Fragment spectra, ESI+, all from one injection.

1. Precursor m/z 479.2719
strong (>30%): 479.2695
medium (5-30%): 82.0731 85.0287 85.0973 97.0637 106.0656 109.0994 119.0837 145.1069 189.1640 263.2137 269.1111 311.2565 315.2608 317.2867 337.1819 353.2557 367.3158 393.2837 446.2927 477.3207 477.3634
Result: No confident match or formula. RT = 11.0 min

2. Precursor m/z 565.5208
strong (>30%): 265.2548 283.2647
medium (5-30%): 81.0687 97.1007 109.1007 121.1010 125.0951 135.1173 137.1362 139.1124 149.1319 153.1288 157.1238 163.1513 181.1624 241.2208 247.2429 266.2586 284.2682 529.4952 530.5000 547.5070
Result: Ion formula C36H69O4+; adduct and structure open. RT = 10.5 min.
Peak assignments: 81.0687 C6H9+; 97.1007 C7H13+; 109.1007 C8H13+; 121.1010 C9H13+; 125.0951 C8H13O+; 135.1173 C10H15+; 139.1124 C9H15O+; 149.1319 C11H17+; 153.1288 C10H17O+; 157.1238 C9H17O2+; 247.2429 C18H31+; 265.2548 C18H33O+; 283.2647 C18H35O2+; 529.4952 C36H65O2+ loss of 2 H2O; 547.5070 C36H67O3+ loss of H2O

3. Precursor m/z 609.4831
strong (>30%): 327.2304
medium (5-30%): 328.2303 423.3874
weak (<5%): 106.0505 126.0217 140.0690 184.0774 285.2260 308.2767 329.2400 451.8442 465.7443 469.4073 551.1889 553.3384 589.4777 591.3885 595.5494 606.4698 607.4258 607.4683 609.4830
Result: Unassigned. RT = 10.6 min

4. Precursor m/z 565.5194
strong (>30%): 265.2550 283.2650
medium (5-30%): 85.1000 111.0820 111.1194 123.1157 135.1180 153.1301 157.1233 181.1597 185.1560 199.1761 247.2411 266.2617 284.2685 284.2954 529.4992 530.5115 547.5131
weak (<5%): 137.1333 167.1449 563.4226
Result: Level 3: related to DG 36:2, with -C3H4O (-56.0262 Da). That gives C36H68O4 ([M+H]+). Treat the relationship as a lead only. RT = 10.5 min.
Peak assignments: 85.1000 C6H13+; 123.1157 C9H15+; 135.1180 C10H15+; 137.1333 C10H17+; 157.1233 C9H17O2+; 167.1449 C11H19O+; 181.1597 C12H21O+; 247.2411 C18H31+; 265.2550 C18H33O+; 283.2650 C18H35O2+; 529.4992 C36H65O2+ loss of 2 H2O; 547.5131 C36H67O3+ loss of H2O

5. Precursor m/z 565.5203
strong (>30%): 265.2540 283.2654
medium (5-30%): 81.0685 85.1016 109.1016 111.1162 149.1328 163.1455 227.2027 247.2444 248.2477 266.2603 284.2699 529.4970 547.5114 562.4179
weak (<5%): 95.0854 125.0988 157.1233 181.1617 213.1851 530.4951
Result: Ion formula C36H69O4+; adduct and structure open. RT = 10.5 min.
Peak assignments: 81.0685 C6H9+; 85.1016 C6H13+; 95.0854 C7H11+; 109.1016 C8H13+; 111.1162 C8H15+; 149.1328 C11H17+; 157.1233 C9H17O2+; 213.1851 C13H25O2+; 227.2027 C14H27O2+; 247.2444 C18H31+; 265.2540 C18H33O+; 283.2654 C18H35O2+; 529.4970 C36H65O2+ loss of 2 H2O; 547.5114 C36H67O3+ loss of H2O

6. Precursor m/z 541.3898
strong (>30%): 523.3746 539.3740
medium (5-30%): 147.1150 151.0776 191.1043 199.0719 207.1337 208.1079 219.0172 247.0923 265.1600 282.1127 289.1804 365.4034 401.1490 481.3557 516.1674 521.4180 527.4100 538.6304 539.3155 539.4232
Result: Unknown. RT = 11.1 min

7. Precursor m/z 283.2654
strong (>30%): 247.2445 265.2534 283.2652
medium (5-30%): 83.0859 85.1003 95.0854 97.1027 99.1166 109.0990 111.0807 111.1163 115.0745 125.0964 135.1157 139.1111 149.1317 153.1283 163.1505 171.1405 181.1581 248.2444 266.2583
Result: Ion formula C18H35O2+; adduct and structure open. RT = 10.5 min.
Peak assignments: 83.0859 C6H11+; 85.1003 C6H13+ loss of C12H22O2; 95.0854 C7H11+ loss of C11H24O2; 97.1027 C7H13+ loss of C11H22O2; 99.1166 C7H15+ loss of C11H20O2; 111.0807 C7H11O+ loss of C11H24O; 111.1163 C8H15+ loss of C10H20O2; 115.0745 C6H11O2+ loss of C12H24; 125.0964 C8H13O+ loss of C10H22O; 135.1157 C10H15+ loss of C8H20O2; 139.1111 C9H15O+ loss of C9H20O; 149.1317 C11H17+ loss of C7H18O2; 153.1283 C10H17O+ loss of C8H18O; 171.1405 C10H19O2+ loss of C8H16; 181.1581 C12H21O+ loss of C6H14O; 247.2445 C18H31+ loss of 2 H2O; 265.2534 C18H33O+ loss of H2O; 283.2652 precursor

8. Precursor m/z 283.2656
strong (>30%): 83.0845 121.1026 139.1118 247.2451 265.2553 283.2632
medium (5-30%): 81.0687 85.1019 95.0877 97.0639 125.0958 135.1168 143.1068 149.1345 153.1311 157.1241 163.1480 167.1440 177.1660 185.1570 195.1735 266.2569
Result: Ion formula C18H35O2+; adduct and structure open. RT = 10.5 min.
Peak assignments: 81.0687 C6H9+; 83.0845 C6H11+; 85.1019 C6H13+ loss of C12H22O2; 95.0877 C7H11+ loss of C11H24O2; 97.0639 C6H9O+ loss of C12H26O; 121.1026 C9H13+ loss of C9H22O2; 125.0958 C8H13O+ loss of C10H22O; 135.1168 C10H15+ loss of C8H20O2; 139.1118 C9H15O+ loss of C9H20O; 143.1068 C8H15O2+ loss of C10H20; 149.1345 C11H17+ loss of C7H18O2; 157.1241 C9H17O2+ loss of C9H18; 167.1440 C11H19O+ loss of C7H16O; 195.1735 C13H23O+ loss of C5H12O; 247.2451 C18H31+ loss of 2 H2O; 265.2553 C18H33O+ loss of H2O; 283.2632 precursor

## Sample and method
Organism: Mus musculus
Acquired on: maXis
Preparation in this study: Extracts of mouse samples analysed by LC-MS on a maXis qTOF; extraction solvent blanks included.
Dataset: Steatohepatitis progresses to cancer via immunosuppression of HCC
